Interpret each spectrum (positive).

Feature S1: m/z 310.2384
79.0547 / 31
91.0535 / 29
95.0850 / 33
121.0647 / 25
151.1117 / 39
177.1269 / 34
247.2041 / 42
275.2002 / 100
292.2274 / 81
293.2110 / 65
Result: The ion is C18H32NO3+. Retention time: 5.6 min.
Peaks: 79.0547 C6H7+ | 91.0535 C7H7+ | 95.0850 C7H11+ | 121.0647 C8H9O+ | 151.1117 C10H15O+ | 177.1269 C12H17O+ | 247.2041 C17H27O+ (CH5NO2 lost) | 275.2002 C18H27O2+ (H2O + NH3 lost) | 292.2274 C18H30NO2+ (H2O lost) | 293.2110 C18H29O3+ (NH3 lost)

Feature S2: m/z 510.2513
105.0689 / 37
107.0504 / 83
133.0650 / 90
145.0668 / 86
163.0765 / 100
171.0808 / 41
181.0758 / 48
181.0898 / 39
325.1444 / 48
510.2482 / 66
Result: The ion is C29H36NO7+. Likely class: Benzene and substituted derivatives. Retention time: 5.6 min.
Peaks: 105.0689 C8H9+ | 107.0504 C7H7O+ | 133.0650 C9H9O+ | 163.0765 C10H11O2+ | 171.0808 C12H11O+ | 325.1444 C20H21O4+ | 510.2482 C29H36NO7+ precursor

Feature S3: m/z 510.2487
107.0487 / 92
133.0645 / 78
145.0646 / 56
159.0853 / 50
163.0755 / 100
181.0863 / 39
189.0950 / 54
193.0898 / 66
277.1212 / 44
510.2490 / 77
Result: The ion is C29H36NO7+. Likely class: Benzene and substituted derivatives. Retention time: 5.6 min.
Peaks: 107.0487 C7H7O+ | 133.0645 C9H9O+ | 145.0646 C10H9O+ | 163.0755 C10H11O2+ | 181.0863 C10H13O3+ | 277.1212 C19H17O2+ | 510.2490 C29H36NO7+ precursor

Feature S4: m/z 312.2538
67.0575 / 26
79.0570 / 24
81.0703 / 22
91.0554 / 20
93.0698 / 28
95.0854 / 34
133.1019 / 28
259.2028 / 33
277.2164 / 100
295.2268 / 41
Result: The ion is C18H34NO3+. Retention time: 5.6 min.
Peaks: 81.0703 C6H9+ | 91.0554 C7H7+ | 93.0698 C7H9+ | 95.0854 C7H11+ | 133.1019 C10H13+ | 277.2164 C18H29O2+ (H2O + NH3 lost) | 295.2268 C18H31O3+ (NH3 lost)

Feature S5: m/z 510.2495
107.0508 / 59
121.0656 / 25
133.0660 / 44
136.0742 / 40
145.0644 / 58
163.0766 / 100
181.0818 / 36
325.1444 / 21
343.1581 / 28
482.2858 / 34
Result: The ion is C29H36NO7+. Likely class: Benzene and substituted derivatives. Retention time: 5.5 min.
Peaks: 107.0508 C7H7O+ | 121.0656 C8H9O+ | 133.0660 C9H9O+ | 145.0644 C10H9O+ | 163.0766 C10H11O2+ | 325.1444 C20H21O4+

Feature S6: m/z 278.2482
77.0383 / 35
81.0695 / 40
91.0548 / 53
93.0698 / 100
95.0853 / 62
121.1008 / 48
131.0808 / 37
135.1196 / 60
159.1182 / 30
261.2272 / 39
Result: The ion is C18H32NO+. Retention time: 5.6 min.
Peaks: 77.0383 C6H5+ | 81.0695 C6H9+ | 91.0548 C7H7+ | 93.0698 C7H9+ | 95.0853 C7H11+ | 121.1008 C9H13+

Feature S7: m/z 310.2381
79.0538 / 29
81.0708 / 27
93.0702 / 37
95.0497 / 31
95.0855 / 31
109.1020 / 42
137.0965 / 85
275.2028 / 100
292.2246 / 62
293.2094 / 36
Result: The ion is C18H32NO3+. Retention time: 5.6 min.
Peaks: 79.0538 C6H7+ | 81.0708 C6H9+ | 93.0702 C7H9+ | 95.0497 C6H7O+ | 95.0855 C7H11+ | 109.1020 C8H13+ | 137.0965 C9H13O+ | 275.2028 C18H27O2+ (H2O + NH3 lost) | 292.2246 C18H30NO2+ (H2O lost) | 293.2094 C18H29O3+ (NH3 lost)

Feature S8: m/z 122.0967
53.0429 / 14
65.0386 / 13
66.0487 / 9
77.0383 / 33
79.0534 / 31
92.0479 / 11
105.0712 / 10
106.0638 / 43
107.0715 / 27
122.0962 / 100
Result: Likely formula C8H11N ([M+H]+, ion C8H12N+). Likely class: Pyridines and derivatives. Retention time: 5.6 min.
Peaks: 65.0386 C5H5+ (C3H7N lost) | 77.0383 C6H5+ (C2H7N lost) | 79.0534 C6H7+ (C2H5N lost) | 105.0712 C8H9+ (NH3 lost) | 106.0638 C7H8N+ (CH4 lost) | 122.0962 C8H12N+ precursor
Candidates for C8H11N [M+H]+, with the chance of each: 0.15 2,4,6-Trimethylpyridine, Cc1cc(C)nc(C)c1 | 0.06 2,3,6-trimethylpyridine, Cc1ccc(C)c(C)n1 | 0.04 2,3,5-Trimethylpyridine, Cc1cnc(C)c(C)c1 | 0.75 other

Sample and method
Acquired on: TripleTOF 5600
Study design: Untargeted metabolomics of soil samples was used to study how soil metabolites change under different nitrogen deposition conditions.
Sample metadata: run type: pooled QC; method: positive mode, TripleTOF 5600
Data set: Nitrogen deposition soil samples
MassIVE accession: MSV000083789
